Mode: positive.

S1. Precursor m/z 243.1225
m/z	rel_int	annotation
231.062	8
227.010	6
225.112	78	C12H17O4+ (H2O lost)
219.078	7
213.027	10
207.100	8
194.028	6
193.068	9
189.087	11
185.121	8
180.109	6
179.106	100	C11H15O2+ (CH2O2 + H2O lost)
173.056	8
167.086	9
165.091	52	C10H13O2+ (C2H6O3 lost)
162.096	9
147.078	18
147.048	7
146.072	8
137.097	29
133.097	8
125.057	7
123.008	6
119.085	7	C9H11+
118.916	8
109.030	6
95.048	9
79.053	6
Best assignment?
Composition C12H19O5+; not identified further. Another ion of the same compound would help confirm this. Eluted at 2.7 min.

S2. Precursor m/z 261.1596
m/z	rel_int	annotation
261.159	100	precursor
233.172	14
231.028	4
220.016	6
218.076	5
210.017	4
203.058	4
200.203	8
189.151	5	C13H19N+•
188.145	7
170.106	5
164.087	6
156.175	6
122.098	3
120.082	48	C8H10N+
114.967	4
114.093	5
114.042	5
113.033	4
86.097	16	C5H12N+
84.080	5
Annotation?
Ion C15H21N2O2+, likely [M+H]+ of C15H20N2O2; structure open. Likely class: Carboxylic acids and derivatives. Eluted at 3.4 min.

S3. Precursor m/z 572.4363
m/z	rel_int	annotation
572.435	100	precursor
556.406	8	C27H58NO10+ (CH4 lost)
555.412	30	C28H59O10+ (NH3 lost)
552.468	3
535.945	3
534.253	4
425.187	3
415.253	11	C18H39O10+
372.241	3
303.276	3
273.226	3
259.203	3
251.155	3
233.170	4
221.139	6	C10H21O5+
220.985	4
195.130	3
185.194	3
177.114	10	C11H15NO+•
173.075	3
159.120	3
141.161	3
133.088	38
128.071	4
121.105	3
102.066	4
89.060	28	C4H9O2+
85.102	3	C6H13+
What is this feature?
Composition C28H62NO10+; not identified further. Eluted at 5.9 min.

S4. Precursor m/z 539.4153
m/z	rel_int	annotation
539.416	55	precursor
537.269	8
536.829	10
495.399	21
429.745	11
371.223	35
369.977	9
340.324	8
311.211	9
301.270	10
258.255	11
257.247	38	C16H33O2+
257.143	10
221.139	22	C10H21O5+
213.223	19
177.112	47	C8H17O4+
169.196	13	C12H25+
155.103	10
133.085	98	C6H13O3+
131.067	12
124.082	8
122.969	9
117.092	12	C6H13O2+
113.135	11
99.115	15
89.059	100	C4H9O2+
87.044	8	C4H7O2+
85.100	45	C6H13+
Which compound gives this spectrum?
Ion C28H59O9+, likely [M+H]+ of C28H58O9; structure open. Likely class: Organooxygen compounds. Eluted at 6.6 min.
Chance of each structure for C28H58O9 [M+H]+: Octaethylene glycol monododecyl ether, CCCCCCCCCCCCOCCOCCOCCOCCOCCOCCOCCOCCO: 50% | not listed: 50%

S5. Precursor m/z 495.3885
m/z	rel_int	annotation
495.387	79	precursor
493.318	21
493.235	13
488.308	8
451.364	20	C24H51O7+ (C2H4O lost)
435.271	19
394.157	9
359.240	9
327.198	36
301.268	22
291.233	10
259.247	9
258.245	9
257.247	36	C16H33O2+
241.215	14	C15H29O2+
221.139	20	C10H21O5+
214.228	8
213.224	31
178.113	8
177.111	62	C8H17O4+
169.200	17
135.101	9
133.085	79	C6H13O3+
128.150	9
127.145	15
107.070	8	C4H11O3+
89.059	100	C4H9O2+
85.101	31	C6H13+
What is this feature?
Ion C26H55O8+, likely [M+H]+ of C26H54O8; structure open. Likely class: Organooxygen compounds. Eluted at 6.6 min.
Chance of each structure for C26H54O8 [M+H]+: Dodecylheptaglycol, CCCCCCCCCCCCOCCOCCOCCOCCOCCOCCOCCO: 48% | not listed: 52%

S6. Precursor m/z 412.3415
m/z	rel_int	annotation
412.344	100	precursor
410.476	11
410.254	8
395.328	18
394.329	43	C24H44NO3+ (H2O lost)
366.338	50	C23H44NO2+ (CH2O2 lost)
366.248	7
299.260	16	C18H35O3+
293.239	7
271.150	11
233.227	14	C17H29+
214.109	10	C10H16NO4+
207.178	9
177.156	7
175.060	9
164.154	8
150.135	10
148.060	12	C5H10NO4+
147.106	8
133.106	12
133.091	7
132.101	72	C6H14NO2+
130.055	11
124.128	7
123.118	10	C9H15+
109.100	9	C8H13+
86.096	74	C5H12N+
81.070	20	C6H9+
What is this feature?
Composition C24H46NO4+; not identified further. Likely class: Carboxylic acids and derivatives. Eluted at 6.7 min.

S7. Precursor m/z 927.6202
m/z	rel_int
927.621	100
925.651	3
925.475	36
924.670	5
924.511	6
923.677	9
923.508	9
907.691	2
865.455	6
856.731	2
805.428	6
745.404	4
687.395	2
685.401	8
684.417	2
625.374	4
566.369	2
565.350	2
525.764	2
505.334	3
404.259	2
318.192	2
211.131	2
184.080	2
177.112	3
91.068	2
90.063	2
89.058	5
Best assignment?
Unknown. Eluted at 6.8 min.

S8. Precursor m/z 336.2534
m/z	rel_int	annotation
336.253	100	precursor
334.109	3
326.904	4
307.203	4
303.225	5
249.184	6	C16H25O2+ (C4H9NO lost)
225.121	6
224.128	73	C12H18NO3+
213.081	6
203.143	4	C14H19O+
195.090	22	C10H13NO3+•
194.078	5
161.135	7
109.101	13	C8H13+
Identity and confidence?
Composition C20H34NO3+; not identified further. Eluted at 7.2 min.

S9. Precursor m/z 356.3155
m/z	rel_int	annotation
354.345	18
354.318	7
352.756	7
339.285	6
333.308	10
331.311	6
331.249	9
314.294	8
311.313	8
310.315	30
296.279	7
293.288	10
227.037	6
159.124	10
139.081	6
133.100	15
132.101	100	C6H14NO2+
123.120	8
115.109	10
103.057	6
99.114	10
95.085	18	C7H11+
90.042	10
86.096	52	C5H12N+
81.074	9
79.020	7
77.007	6
75.025	9
What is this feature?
Ion C21H42NO3+, likely [M+H]+ of C21H41NO3; structure open. Likely class: Carboxylic acids and derivatives. Eluted at 7.2 min.
Chance of each structure for C21H41NO3 [M+H]+: 3-methyl-2-(pentadecanoylamino)pentanoic acid, CCCCCCCCCCCCCCC(=O)NC(C(=O)O)C(C)CC: 20% | 4-methyl-2-(pentadecanoylamino)pentanoic acid, CCCCCCCCCCCCCCC(=O)NC(CC(C)C)C(=O)O (in silico): 4% | not listed: 76%

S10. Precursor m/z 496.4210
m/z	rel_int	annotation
496.421	28	precursor
481.402	9
480.393	28	C25H54NO7+ (CH4 lost)
479.750	3
479.397	100	C26H55O7+ (NH3 lost)
435.360	3
435.317	3
425.287	3
329.296	4
286.279	3
285.280	16
284.174	3
283.177	26	C12H27O7+
265.162	3
221.134	5
195.129	3
179.114	2
178.114	3
177.112	16
165.090	3
161.122	3
133.086	32
127.146	5
117.093	3
113.131	4
100.122	3
89.060	28
85.099	3
Which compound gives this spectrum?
Composition C26H58NO7+; not identified further. Likely class: Organooxygen compounds. Eluted at 7.3 min.

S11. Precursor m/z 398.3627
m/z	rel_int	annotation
398.360	30	precursor
381.358	2
380.338	3
352.364	8
133.105	11
132.101	100	C6H14NO2+
109.101	3	C8H13+
97.102	2	C7H13+
86.096	71	C5H12N+
85.102	3
Best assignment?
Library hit: CCCCCCCCCCCCCCCCCC(=O)NC(CC(C)C)C(=O)O; C24H47NO3; [M+H]+. Chain, branch and double-bond positions are not determined. Eluted at 8.0 min.

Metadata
Species: Homo sapiens
Mass spectrometer: maXis
Study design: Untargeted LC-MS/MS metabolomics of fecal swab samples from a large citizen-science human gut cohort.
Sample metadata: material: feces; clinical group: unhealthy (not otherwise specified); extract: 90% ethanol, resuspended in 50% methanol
Dataset: AmericanGut3K dataset
Tags: Fecal
